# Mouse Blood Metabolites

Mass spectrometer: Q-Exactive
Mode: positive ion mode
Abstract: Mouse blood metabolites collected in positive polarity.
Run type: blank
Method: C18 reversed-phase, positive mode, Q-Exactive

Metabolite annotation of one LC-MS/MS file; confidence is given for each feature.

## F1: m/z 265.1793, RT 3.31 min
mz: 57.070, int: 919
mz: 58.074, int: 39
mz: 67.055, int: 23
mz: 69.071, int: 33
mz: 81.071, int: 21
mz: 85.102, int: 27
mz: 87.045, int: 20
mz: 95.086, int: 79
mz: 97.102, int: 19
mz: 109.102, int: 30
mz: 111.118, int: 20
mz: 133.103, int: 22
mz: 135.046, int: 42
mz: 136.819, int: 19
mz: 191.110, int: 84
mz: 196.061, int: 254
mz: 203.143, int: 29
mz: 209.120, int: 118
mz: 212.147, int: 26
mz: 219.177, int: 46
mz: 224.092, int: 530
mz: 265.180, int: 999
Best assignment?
Likely formula C16H24O3 ([M+H]+, ion C16H25O3+).
Possible structures for C16H24O3 [M+H]+ (probability): 2-(3,5-ditert-butyl-4-hydroxyphenyl)acetic acid, CC(C)(C)c1cc(CC(=O)O)cc(C(C)(C)C)c1O (9%); 1-(3,5-ditert-butyl-4-hydroxyphenyl)-2-hydroxyethanone, CC(C)(C)c1cc(C(=O)CO)cc(C(C)(C)C)c1O (in silico) (3%); other (88%)
Peak formulas, by exact mass: 57.070 C4H9+; 95.086 C7H11+; 135.046 C8H7O2+; 219.177 C15H23O+; 265.180 C16H25O3+ precursor

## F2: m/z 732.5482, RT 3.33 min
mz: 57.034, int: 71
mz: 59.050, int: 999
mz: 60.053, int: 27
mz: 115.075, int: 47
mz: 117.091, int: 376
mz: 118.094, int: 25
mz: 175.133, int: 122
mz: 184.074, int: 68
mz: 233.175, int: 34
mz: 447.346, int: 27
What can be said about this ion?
C36H74O13, seen as [M+NH4]+; assigned to PPG (12), CC(O)COC(C)COC(C)COC(C)COC(C)COC(C)COC(C)COC(C)COC(C)COC(C)COC(C)COC(C)CO.
Possible structures for C36H74O13 [M+NH4]+ (probability): PPG (12), CC(O)COC(C)COC(C)COC(C)COC(C)COC(C)COC(C)COC(C)COC(C)COC(C)COC(C)COC(C)CO (95%); other (5%)
Peak formulas, by exact mass: 57.034 C3H5O+; 59.050 C3H7O+; 115.075 C6H11O2+; 117.091 C6H13O2+; 175.133 C9H19O3+

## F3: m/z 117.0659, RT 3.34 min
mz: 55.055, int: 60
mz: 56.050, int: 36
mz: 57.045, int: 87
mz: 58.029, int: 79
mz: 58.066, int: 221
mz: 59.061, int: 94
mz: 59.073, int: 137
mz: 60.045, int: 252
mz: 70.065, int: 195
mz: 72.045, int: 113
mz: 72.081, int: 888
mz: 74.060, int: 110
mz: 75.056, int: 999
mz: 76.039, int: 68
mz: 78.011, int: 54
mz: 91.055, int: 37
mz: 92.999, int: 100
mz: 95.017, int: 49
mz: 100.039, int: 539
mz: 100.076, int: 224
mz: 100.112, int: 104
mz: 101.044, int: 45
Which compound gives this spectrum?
Likely formula C4H8N2O2 ([M+H]+, ion C4H9N2O2+).
Peak formulas, by exact mass: 57.045 C2H5N2+; 58.029 C2H4NO+; 58.066 C3H8N+; 59.061 C2H7N2+; 60.045 C2H6NO+; 72.045 C3H6NO+; 74.060 C3H8NO+; 75.056 C2H7N2O+; 76.039 C2H6NO2+; 100.039 C4H6NO2+

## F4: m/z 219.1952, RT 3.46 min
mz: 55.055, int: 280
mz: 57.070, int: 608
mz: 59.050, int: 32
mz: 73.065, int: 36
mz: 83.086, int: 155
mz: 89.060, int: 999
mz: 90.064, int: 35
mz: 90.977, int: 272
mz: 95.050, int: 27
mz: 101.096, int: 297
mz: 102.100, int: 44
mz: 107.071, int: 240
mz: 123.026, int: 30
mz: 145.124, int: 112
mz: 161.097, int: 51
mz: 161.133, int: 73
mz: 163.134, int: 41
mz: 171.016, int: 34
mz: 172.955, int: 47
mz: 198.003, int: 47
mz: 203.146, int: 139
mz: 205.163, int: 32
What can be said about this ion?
Ion formula C12H27O3+; adduct and structure open. Class: Organooxygen compounds.
Peak formulas, by exact mass: 55.055 C4H7+; 57.070 C4H9+; 83.086 C6H11+; 101.096 C6H13O+; 107.071 C4H11O3+; 145.124 C8H17O2+; 163.134 C8H19O3+

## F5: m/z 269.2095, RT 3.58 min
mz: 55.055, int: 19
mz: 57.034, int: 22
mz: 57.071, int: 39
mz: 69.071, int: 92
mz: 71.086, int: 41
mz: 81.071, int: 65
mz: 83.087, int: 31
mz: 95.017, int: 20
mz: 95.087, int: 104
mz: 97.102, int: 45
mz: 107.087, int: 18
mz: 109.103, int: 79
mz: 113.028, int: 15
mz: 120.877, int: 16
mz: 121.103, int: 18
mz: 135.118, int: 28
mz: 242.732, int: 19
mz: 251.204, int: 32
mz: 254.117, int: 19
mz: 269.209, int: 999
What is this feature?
Likely formula C14H30O3 ([M+Na]+, ion C14H30NaO3+). Another ion of the same compound would help confirm this.
Peak formulas, by exact mass: 55.055 C4H7+; 57.034 C3H5O+; 57.071 C4H9+; 69.071 C5H9+; 71.086 C5H11+; 81.071 C6H9+; 83.087 C6H11+; 95.087 C7H11+; 97.102 C7H13+; 107.087 C8H11+; 109.103 C8H13+; 121.103 C9H13+; 135.118 C10H15+; 269.209 C14H30NaO3+ precursor

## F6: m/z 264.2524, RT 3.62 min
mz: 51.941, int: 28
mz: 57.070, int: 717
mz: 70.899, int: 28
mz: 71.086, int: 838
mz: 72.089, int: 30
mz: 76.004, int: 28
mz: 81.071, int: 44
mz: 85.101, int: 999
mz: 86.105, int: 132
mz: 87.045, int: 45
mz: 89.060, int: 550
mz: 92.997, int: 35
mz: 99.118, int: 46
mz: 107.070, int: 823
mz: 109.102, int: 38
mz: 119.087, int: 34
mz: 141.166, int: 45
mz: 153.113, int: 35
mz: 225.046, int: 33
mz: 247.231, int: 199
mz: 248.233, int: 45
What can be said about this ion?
Likely formula C14H30O3 ([M+NH4]+, ion C14H34NO3+).
Possible structures for C14H30O3 [M+NH4]+ (probability): 2-(2-decoxyethoxy)ethanol, CCCCCCCCCCOCCOCCO (24%); 2-[2-(8-methylnonoxy)ethoxy]ethanol, CC(C)CCCCCCCOCCOCCO (8%); 2-[2-(7-methylnonoxy)ethoxy]ethanol, CCC(C)CCCCCCOCCOCCO (4%); other (64%)
Peak formulas, by exact mass: 57.070 C4H9+; 71.086 C5H11+; 81.071 C6H9+; 85.101 C6H13+; 87.045 C4H7O2+; 99.118 C7H15+; 107.070 C4H11O3+; 141.166 C10H21+

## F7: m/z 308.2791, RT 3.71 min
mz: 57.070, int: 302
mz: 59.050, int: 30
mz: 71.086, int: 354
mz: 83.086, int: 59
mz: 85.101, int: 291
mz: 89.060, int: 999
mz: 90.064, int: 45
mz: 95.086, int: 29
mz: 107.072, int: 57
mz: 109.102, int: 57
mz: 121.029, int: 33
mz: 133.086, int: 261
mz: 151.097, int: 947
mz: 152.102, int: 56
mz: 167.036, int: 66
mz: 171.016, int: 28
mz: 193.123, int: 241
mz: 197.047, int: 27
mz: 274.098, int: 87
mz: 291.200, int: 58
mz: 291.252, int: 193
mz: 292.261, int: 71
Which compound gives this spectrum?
Likely formula C16H34O4 ([M+NH4]+, ion C16H38NO4+). Class: Organooxygen compounds.
Possible structures for C16H34O4 [M+NH4]+ (probability): 2-[2-(2-decoxyethoxy)ethoxy]ethanol, CCCCCCCCCCOCCOCCOCCO (49%); 2-[2-[2-(8-methylnonoxy)ethoxy]ethoxy]ethanol, CC(C)CCCCCCCOCCOCCOCCO (14%); 2-[2-[2-(3-methylnonoxy)ethoxy]ethoxy]ethanol, CCCCCCC(C)CCOCCOCCOCCO (6%); 2-[2-[2-(7-methylnonoxy)ethoxy]ethoxy]ethanol, CCC(C)CCCCCCOCCOCCOCCO (4%); other (27%)
Peak formulas, by exact mass: 57.070 C4H9+; 71.086 C5H11+; 83.086 C6H11+; 85.101 C6H13+; 107.072 C4H11O3+; 109.102 C8H13+; 151.097 C6H15O4+; 291.252 C16H35O4+

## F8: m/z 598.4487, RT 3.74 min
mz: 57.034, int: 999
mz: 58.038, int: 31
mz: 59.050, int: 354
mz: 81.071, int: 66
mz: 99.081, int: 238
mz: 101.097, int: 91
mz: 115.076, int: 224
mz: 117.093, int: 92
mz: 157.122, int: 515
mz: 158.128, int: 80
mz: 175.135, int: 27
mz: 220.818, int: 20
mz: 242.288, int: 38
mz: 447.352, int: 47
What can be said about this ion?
Likely formula C30H60O10 ([M+NH4]+, ion C30H64NO10+). Class: Organooxygen compounds.
Possible structures for C30H60O10 [M+NH4]+ (probability): C=CCOCC(C)OCC(C)OCC(C)OCC(C)OCC(C)OCC(C)OCC(C)OCC(C)OCC(C)O (in silico) (18%); C=CCOC(C)COC(C)COC(C)COC(C)COC(C)COC(C)COC(C)COC(C)COC(C)CO (in silico) (5%); other (77%)
Peak formulas, by exact mass: 57.034 C3H5O+; 59.050 C3H7O+; 81.071 C6H9+; 99.081 C6H11O+; 101.097 C6H13O+; 115.076 C6H11O2+; 117.093 C6H13O2+; 157.122 C9H17O2+
